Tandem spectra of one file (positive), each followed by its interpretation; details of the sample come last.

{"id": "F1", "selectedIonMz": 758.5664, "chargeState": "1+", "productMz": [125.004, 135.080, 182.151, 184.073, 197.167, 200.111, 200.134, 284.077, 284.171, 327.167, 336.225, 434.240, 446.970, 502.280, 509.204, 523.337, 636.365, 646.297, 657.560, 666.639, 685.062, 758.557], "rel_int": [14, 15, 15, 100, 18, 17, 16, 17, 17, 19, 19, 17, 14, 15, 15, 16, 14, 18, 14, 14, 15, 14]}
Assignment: Fragments are those of a phosphatidylcholine. Mass fits PC 34:2, C42H80NO8P, as [M+H]+. Retention 394 s.
Peak formulas, by exact mass: 657.560 = C39H78O5P+ (C3H3NO3 lost) | 523.337 = C26H52O8P+ | 184.073 = C5H15NO4P+ | 135.080 = C9H11O+

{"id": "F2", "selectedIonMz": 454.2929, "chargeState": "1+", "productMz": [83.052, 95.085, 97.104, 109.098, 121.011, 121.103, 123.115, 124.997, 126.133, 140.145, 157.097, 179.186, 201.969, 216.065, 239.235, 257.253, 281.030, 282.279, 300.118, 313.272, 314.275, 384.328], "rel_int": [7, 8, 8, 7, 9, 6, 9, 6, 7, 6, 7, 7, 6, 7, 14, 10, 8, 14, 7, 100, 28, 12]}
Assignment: lysophosphatidylethanolamine; LPE 16:0; C21H44NO7P; [M+H]+. The spectrum gives chain length, not branching or attachment site. Retention 395 s.
Peak formulas, by exact mass: 313.272 = C19H37O3+ (C2H8NO4P lost) | 300.118 = C10H23NO7P+ (C11H22 lost) | 282.279 = C18H36NO+ (C3H9O6P lost) | 239.235 = C16H31O+ | 95.085 = C7H11+

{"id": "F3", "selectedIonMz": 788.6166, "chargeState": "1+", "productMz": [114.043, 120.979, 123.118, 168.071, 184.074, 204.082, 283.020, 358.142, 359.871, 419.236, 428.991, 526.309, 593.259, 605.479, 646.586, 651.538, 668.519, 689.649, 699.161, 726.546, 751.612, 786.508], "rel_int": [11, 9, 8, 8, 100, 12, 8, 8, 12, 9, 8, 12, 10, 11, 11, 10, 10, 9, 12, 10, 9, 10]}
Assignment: Lipid: PC 36:1 (C44H86NO8P, [M+H]+). Sum composition; the individual chains are not resolved. Retention 433 s.
Peak formulas, by exact mass: 726.546 = C41H77NO7P+ (C3H10O lost) | 668.519 = C35H75NO8P+ (C9H12 lost) | 646.586 = C38H81NO4P+ (C6H6O4 lost) | 204.082 = C15H10N+ | 123.118 = C9H15+

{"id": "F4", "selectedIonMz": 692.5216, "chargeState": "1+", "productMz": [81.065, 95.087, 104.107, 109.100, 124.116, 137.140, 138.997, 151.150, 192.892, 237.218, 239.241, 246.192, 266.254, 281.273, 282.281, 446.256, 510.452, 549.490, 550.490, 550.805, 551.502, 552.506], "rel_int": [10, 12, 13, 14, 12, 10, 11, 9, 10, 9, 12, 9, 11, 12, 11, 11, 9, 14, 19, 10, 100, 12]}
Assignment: PE 32:0, C37H74NO8P, [M+H]+; phosphatidylethanolamine by its class-specific fragments. Retention 447 s.
Peak formulas, by exact mass: 551.502 = C35H67O4+ (C2H8NO4P lost) | 549.490 = C35H65O4+ (C2H10NO4P lost) | 510.452 = C31H60NO4+ (C6H15O4P lost) | 282.281 = C18H36NO+

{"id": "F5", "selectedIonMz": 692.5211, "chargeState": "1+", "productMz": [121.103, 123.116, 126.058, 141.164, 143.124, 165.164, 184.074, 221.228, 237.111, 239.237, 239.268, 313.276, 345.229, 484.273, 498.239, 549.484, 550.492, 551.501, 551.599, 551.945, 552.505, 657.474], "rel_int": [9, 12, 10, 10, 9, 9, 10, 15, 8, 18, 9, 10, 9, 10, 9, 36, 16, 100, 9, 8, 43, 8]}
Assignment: Composition C37H75NO8P+; not identified further. Class: Glycerophospholipids. Estimated probability 0.99. Retention 480 s.
Peak formulas, by exact mass: 551.501 = C35H67O4+ (C2H8NO4P lost) | 550.492 = C31H69NO4P+ (C6H6O4 lost) | 239.237 = C16H31O+ | 237.111 = C13H17O4+ | 221.228 = C16H29+ | 184.074 = C5H15NO4P+ | 165.164 = C12H21+ | 141.164 = C10H21+ | 123.116 = C9H15+

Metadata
Source given for the study: Homo sapiens
Mass spectrometer: maXis
Preparation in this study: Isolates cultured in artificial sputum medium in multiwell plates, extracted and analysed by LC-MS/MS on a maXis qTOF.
Sample metadata: medium: artificial sputum medium; material: culture
Project: CF Strains ASM Media
